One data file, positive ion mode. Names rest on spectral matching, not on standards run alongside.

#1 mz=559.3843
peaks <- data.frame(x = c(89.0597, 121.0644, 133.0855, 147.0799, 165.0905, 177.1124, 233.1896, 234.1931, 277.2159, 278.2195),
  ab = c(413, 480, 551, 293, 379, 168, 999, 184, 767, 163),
  label = c("C4H9O2+", "C8H9O+", "C6H13O3+", "C10H11O+", "C10H13O2+", "C8H17O4+", "C16H25O+", NA, "C18H29O2+", NA))
Interpretation: C30H55O9+; most likely C30H54O9 as [M+H]+. No structure assigned. Eluted at 398 s.
Structure candidates for C30H54O9 [M+H]+, most likely first: 0.38 Anapoe-X-114, CC(C)(C)CC(C)(C)c1ccc(OCCOCCOCCOCCOCCOCCOCCOCCO)cc1; 0.15 CCCCCCCCc1ccc(OCCOCCOCCOCCOCCOCCOCCOCCO)cc1; 0.47 not listed

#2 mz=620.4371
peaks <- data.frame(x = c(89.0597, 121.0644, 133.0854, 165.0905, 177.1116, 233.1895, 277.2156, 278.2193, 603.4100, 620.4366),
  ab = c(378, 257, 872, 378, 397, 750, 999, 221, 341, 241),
  label = c("C4H9O2+", "C8H9O+", "C6H13O3+", "C10H13O2+", "C8H17O4+", "C16H25O+", "C18H29O2+", NA, "C32H59O10+ (loss of NH3)", "C32H62NO10+ (precursor)"))
Interpretation: C32H62NO10+; most likely C32H58O10 as [M+NH4]+. No structure assigned. Eluted at 404 s.
Structure candidates for C32H58O10 [M+NH4]+, most likely first: 0.44 Igepal CA, CC(C)(C)CC(C)(C)c1ccc(OCCOCCOCCOCCOCCOCCOCCOCCOCCO)cc1; 0.14 CCCCCCCCc1ccc(OCCOCCOCCOCCOCCOCCOCCOCCOCCO)cc1; 0.42 not listed

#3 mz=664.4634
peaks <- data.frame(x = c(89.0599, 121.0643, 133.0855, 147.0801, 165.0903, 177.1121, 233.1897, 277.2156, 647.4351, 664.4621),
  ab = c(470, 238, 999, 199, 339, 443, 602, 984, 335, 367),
  label = c("C4H9O2+", "C8H9O+", "C6H13O3+", "C10H11O+", "C10H13O2+", "C8H17O4+", "C16H25O+", "C18H29O2+", "C34H63O11+ (loss of NH3)", "C34H66NO11+ (precursor)"))
Interpretation: C34H66NO11+; most likely C34H62O11 as [M+NH4]+. No structure assigned. Eluted at 406 s.
Structure candidates for C34H62O11 [M+NH4]+, most likely first: 0.47 Oxtoxynol-10, CC(C)(C)CC(C)(C)c1ccc(OCCOCCOCCOCCOCCOCCOCCOCCOCCOCCO)cc1; 0.09 CCCCCCCCc1ccc(OCCOCCOCCOCCOCCOCCOCCOCCOCCOCCO)cc1; 0.03 CCCCCC(C)(C)c1ccc(OCCOCCOCCOCCOCCOCCOCCOCCOCCOCCO)cc1; 0.41 not listed

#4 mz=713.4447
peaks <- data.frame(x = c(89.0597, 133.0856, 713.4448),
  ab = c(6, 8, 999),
  label = c("C4H9O2+", "C6H13O3+", "C36H66NaO12+ (precursor)"))
Interpretation: C36H66NaO12+; most likely C36H66O12 as [M+Na]+. No structure assigned. This ion alone may not settle the call. Eluted at 408 s.

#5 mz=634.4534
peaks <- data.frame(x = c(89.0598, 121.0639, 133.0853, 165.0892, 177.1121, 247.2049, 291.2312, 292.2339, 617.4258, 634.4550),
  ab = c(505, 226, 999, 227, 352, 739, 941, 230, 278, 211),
  label = c("C4H9O2+", "C8H9O+", "C6H13O3+", NA, "C8H17O4+", "C17H27O+", "C19H31O2+", NA, "C33H61O10+ (loss of NH3)", "C33H64NO10+ (precursor)"))
Interpretation: Level 3: C33H60O10 | [M+NH4]+ | Nonoxynol-9 or isomer | CCCCCCCCCc1ccc(OCCOCCOCCOCCOCCOCCOCCOCCOCCO)cc1. Eluted at 419 s.

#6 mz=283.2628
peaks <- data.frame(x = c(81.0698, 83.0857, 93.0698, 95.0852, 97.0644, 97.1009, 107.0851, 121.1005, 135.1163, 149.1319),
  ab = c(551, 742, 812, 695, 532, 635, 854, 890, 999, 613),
  label = c("C6H9+", "C6H11+", "C7H9+", "C7H11+", "C6H9O+", "C7H13+", "C8H11+", "C9H13+", "C10H15+", "C11H17+"))
Interpretation: Ion formula C18H35O2+; adduct and structure open. Eluted at 422 s.

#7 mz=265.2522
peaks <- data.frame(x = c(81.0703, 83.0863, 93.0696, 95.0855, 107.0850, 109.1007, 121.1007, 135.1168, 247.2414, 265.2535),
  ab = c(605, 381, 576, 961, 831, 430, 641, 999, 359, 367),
  label = c("C6H9+", NA, "C7H9+", "C7H11+", "C8H11+", "C8H13+", "C9H13+", "C10H15+", "C18H31+ (loss of H2O)", "C18H33O+ (precursor)"))
Interpretation: Ion formula C18H33O+; adduct and structure open. Eluted at 422 s.

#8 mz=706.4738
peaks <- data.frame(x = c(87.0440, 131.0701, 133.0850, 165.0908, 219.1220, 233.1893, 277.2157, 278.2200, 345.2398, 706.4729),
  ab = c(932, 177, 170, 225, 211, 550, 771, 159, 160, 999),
  label = c("C4H7O2+", "C6H11O3+", "C6H13O3+", "C10H13O2+", "C10H19O5+", "C16H25O+", "C18H29O2+", NA, "C22H33O3+", "C36H68NO12+ (precursor)"))
Interpretation: C36H68NO12+; most likely C36H64O12 as [M+NH4]+. No structure assigned. Eluted at 427 s.
Structure candidates for C36H64O12 [M+NH4]+, most likely first: 0.20 CCCCCCCCc1ccc(OCCOCCOCCOCCOCCOCCOCCOCCOCCOCCOC(C)=O)cc1; 0.13 CC(=O)OCCOCCOCCOCCOCCOCCOCCOCCOCCOCCOc1ccc(C(C)(C)CC(C)(C)C)cc1 (in silico); 0.67 not listed

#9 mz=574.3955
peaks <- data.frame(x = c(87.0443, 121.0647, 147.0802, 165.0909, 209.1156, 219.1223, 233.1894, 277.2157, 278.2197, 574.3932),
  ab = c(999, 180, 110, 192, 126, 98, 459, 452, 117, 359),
  label = c("C4H7O2+", "C8H9O+", "C10H11O+", "C10H13O2+", "C12H17O3+", "C10H19O5+", "C16H25O+", "C18H29O2+", NA, "C30H56NO9+ (precursor)"))
Interpretation: C30H56NO9+; most likely C30H52O9 as [M+NH4]+. No structure assigned. Eluted at 432 s.
Structure candidates for C30H52O9 [M+NH4]+, most likely first: 0.18 CC(=O)OCCOCCOCCOCCOCCOCCOCCOc1ccc(C(C)(C)CC(C)(C)C)cc1 (in silico); 0.17 CCCCCCCCc1ccc(OCCOCCOCCOCCOCCOCCOCCOC(C)=O)cc1; 0.04 CCCCCCCCc1ccc(OCCOCCOCCOCCOCCOCCOCCOCC=O)cc1; 0.61 not listed

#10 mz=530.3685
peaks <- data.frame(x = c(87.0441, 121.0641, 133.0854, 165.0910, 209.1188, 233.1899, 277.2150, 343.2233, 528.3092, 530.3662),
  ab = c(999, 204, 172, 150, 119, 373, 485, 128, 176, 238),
  label = c("C4H7O2+", "C8H9O+", NA, "C10H13O2+", "C15H15N+•", "C16H25O+", "C18H29O2+", NA, NA, "C28H52NO8+ (precursor)"))
Interpretation: C28H52NO8+; most likely C28H48O8 as [M+NH4]+. No structure assigned. Eluted at 436 s.
Structure candidates for C28H48O8 [M+NH4]+, most likely first: 0.27 CCCCCCCCc1ccc(OCCOCCOCCOCCOCCOCCOC(C)=O)cc1; 0.73 not listed

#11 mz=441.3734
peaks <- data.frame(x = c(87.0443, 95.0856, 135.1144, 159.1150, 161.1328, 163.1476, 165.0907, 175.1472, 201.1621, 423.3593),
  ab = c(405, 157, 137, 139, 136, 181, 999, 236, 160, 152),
  label = c("C4H7O2+", "C7H11+", NA, NA, "C12H17+", "C12H19+", "C10H13O2+", "C13H19+", "C15H21+", "C30H47O+ (loss of H2O)"))
Interpretation: Ion formula C30H49O2+; adduct and structure open. Eluted at 437 s.

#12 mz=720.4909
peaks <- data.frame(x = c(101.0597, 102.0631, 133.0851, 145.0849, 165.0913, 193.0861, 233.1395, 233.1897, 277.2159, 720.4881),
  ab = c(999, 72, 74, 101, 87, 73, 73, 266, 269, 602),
  label = c("C5H9O2+", NA, "C6H13O3+", "C7H13O3+", "C10H13O2+", "C11H13O3+", NA, "C16H25O+", "C18H29O2+", "C37H70NO12+ (precursor)"))
Interpretation: C37H70NO12+; most likely C37H66O12 as [M+NH4]+. No structure assigned. Eluted at 442 s.
Structure candidates for C37H66O12 [M+NH4]+, most likely first: 0.16 CCCCCCCCc1ccc(OCCOCCOCCOCCOCCOCCOCCOCCOCCOCCOC(=O)CC)cc1 (in silico); 0.06 CCC(=O)OCCOCCOCCOCCOCCOCCOCCOCCOCCOCCOc1ccc(C(C)(C)CC(C)(C)C)cc1 (in silico); 0.05 CCCCCCCCc1ccc(OCCOCCOCCOCCOCCOCCOCCOCCOCCOCCC(=O)OCC)cc1; 0.73 not listed

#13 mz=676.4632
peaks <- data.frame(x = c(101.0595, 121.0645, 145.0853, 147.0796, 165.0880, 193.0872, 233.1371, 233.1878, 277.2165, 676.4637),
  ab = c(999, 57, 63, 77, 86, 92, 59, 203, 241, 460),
  label = c("C5H9O2+", "C8H9O+", "C7H13O3+", "C10H11O+", NA, NA, "C11H21O5+", NA, "C18H29O2+", "C35H66NO11+ (precursor)"))
Interpretation: C35H66NO11+; most likely C35H62O11 as [M+NH4]+. No structure assigned. Eluted at 444 s.
Structure candidates for C35H62O11 [M+NH4]+, most likely first: 0.11 CCC(=O)OCCOCCOCCOCCOCCOCCOCCOCCOCCOc1ccc(C(C)(C)CC(C)(C)C)cc1 (in silico); 0.89 not listed

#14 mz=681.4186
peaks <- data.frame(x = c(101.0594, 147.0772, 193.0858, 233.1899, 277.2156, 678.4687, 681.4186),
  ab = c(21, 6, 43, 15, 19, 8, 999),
  label = c("C5H9O2+", "C8H12NaO+", "C11H13O3+", "C16H25O+", "C18H29O2+", NA, "C35H62NaO11+ (precursor)"))
Interpretation: C35H62NaO11+; most likely C35H62O11 as [M+Na]+. No structure assigned. This ion alone may not settle the call. Eluted at 445 s.

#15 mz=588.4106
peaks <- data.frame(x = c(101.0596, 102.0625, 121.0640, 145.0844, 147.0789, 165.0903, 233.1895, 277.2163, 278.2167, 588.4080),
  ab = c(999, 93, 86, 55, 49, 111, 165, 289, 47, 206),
  label = c("C5H9O2+", NA, "C8H9O+", NA, NA, "C10H13O2+", "C16H25O+", "C18H29O2+", NA, "C31H58NO9+ (precursor)"))
Interpretation: C31H58NO9+; most likely C31H54O9 as [M+NH4]+. No structure assigned. Eluted at 448 s.
Structure candidates for C31H54O9 [M+NH4]+, most likely first: 0.18 CCCCCCCCc1ccc(OCCOCCOCCOCCOCCOCCOCCOC(=O)CC)cc1 (in silico); 0.05 CCCCCCCCc1ccc(OCCOCCOCCOCCOCCOCCOCCC(=O)OCC)cc1; 0.03 CCC(=O)OCCOCCOCCOCCOCCOCCOCCOc1ccc(C(C)(C)CC(C)(C)C)cc1 (in silico); 0.74 not listed

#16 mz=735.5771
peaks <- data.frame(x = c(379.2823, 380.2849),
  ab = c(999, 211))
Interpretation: Ion formula C42H80NaO8+; adduct and structure open. Eluted at 477 s.

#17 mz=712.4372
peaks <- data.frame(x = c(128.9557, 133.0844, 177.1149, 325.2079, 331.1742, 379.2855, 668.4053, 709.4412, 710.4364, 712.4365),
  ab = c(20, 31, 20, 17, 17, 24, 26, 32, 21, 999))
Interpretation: No annotation. Eluted at 480 s.

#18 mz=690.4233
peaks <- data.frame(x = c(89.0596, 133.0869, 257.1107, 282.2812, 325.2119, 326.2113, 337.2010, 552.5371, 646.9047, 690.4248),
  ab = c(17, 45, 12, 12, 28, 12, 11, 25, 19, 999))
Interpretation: No confident match or formula. Eluted at 480 s.

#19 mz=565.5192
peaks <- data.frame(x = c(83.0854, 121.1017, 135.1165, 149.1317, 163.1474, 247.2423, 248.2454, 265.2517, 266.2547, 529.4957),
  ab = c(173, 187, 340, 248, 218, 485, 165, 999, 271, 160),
  label = c("C6H11+", "C9H13+", "C10H15+", "C11H17+", "C12H19+", "C18H31+", NA, "C18H33O+", NA, "C36H65O2+ (loss of 2 H2O)"))
Interpretation: Ion formula C36H69O4+; adduct and structure open. Eluted at 501 s.

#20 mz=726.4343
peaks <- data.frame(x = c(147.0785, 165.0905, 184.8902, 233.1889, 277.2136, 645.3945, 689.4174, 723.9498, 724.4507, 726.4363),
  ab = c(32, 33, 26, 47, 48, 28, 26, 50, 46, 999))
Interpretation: No annotation. Eluted at 532 s.

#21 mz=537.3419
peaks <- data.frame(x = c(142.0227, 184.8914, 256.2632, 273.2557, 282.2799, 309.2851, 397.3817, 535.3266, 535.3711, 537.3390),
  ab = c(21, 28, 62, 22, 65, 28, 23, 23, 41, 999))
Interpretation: No confident match or formula. Eluted at 534 s.

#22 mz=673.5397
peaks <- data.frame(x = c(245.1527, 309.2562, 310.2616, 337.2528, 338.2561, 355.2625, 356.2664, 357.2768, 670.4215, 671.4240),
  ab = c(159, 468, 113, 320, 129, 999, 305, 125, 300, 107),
  label = c("C16H21O2+", "C23H33+", NA, "C24H33O+", NA, "C24H35O2+", NA, "C24H37O2+", NA, NA))
Interpretation: C42H73O6+; most likely C42H72O6 as [M+H]+. No structure assigned. Likely class: Steroids and steroid derivatives. Eluted at 561 s.
Structure candidates for C42H72O6 [M+H]+, most likely first: 0.09 CCCCCCC(O)CCCCCCCCCCC(=O)OC1CCC2(C)C(CCC3C2CC(=O)C2(C)C(C(C)CCC(=O)O)CCC32)C1 (in silico); 0.07 CCCCCCCCC=CCCCCCCCC(=O)OC1CCC2(C)C(C1)CC(O)C1C2CC(O)C2(C)C(C(C)CCC(=O)O)CCC12; 0.84 not listed

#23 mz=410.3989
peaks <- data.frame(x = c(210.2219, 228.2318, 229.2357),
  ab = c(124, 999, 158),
  label = c("C14H28N+", "C14H30NO+", NA))
Interpretation: Ion formula C26H52NO2+; adduct and structure open. Eluted at 568 s.

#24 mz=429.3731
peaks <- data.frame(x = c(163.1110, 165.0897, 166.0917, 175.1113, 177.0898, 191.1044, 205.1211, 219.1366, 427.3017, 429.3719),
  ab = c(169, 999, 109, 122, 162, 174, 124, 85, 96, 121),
  label = c("C11H15O+", "C10H13O2+", NA, "C12H15O+", "C11H13O2+", NA, "C13H17O2+", "C14H19O2+", NA, "C29H49O2+ (precursor)"))
Interpretation: Ion formula C29H49O2+; adduct and structure open. Eluted at 594 s.

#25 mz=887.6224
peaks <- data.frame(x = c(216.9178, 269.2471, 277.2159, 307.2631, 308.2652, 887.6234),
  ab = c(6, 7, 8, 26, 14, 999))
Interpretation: No annotation. Eluted at 599 s.

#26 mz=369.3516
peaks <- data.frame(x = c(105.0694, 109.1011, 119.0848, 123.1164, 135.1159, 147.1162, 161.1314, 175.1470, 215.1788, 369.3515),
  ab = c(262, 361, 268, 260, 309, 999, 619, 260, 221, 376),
  label = c("C8H9+", "C8H13+", "C9H11+", "C9H15+", "C10H15+", "C11H15+", "C12H17+", "C13H19+", "C16H23+", "C27H45+ (precursor)"))
Interpretation: Ion formula C27H45+; adduct and structure open. Eluted at 620 s.

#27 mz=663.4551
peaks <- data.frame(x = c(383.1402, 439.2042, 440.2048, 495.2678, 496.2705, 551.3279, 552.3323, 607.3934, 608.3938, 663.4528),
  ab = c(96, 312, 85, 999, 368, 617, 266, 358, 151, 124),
  label = c("C22H24O4P+", "C26H32O4P+", NA, NA, NA, "C34H48O4P+", NA, NA, NA, "C42H64O4P+ (precursor)"))
Interpretation: Tris(2,4-di-tert-butylphenyl)phosphate, C42H63O4P, [M+H]+, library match (level 2). SMILES CC(C)(C)c1ccc(OP(=O)(Oc2ccc(C(C)(C)C)cc2C(C)(C)C)Oc2ccc(C(C)(C)C)cc2C(C)(C)C)c(C(C)(C)C)c1. Eluted at 653 s.

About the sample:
Organism: Homo sapiens
MS platform: maXis
Preparation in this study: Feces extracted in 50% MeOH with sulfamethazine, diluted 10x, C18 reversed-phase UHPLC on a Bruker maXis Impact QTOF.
This injection: clinical group: HIV infection with opioid and methamphetamine addiction; method: C18 RP-UHPLC, Bruker maXis Impact; extract: 50% methanol; treatment: with buffer; material: feces
Title: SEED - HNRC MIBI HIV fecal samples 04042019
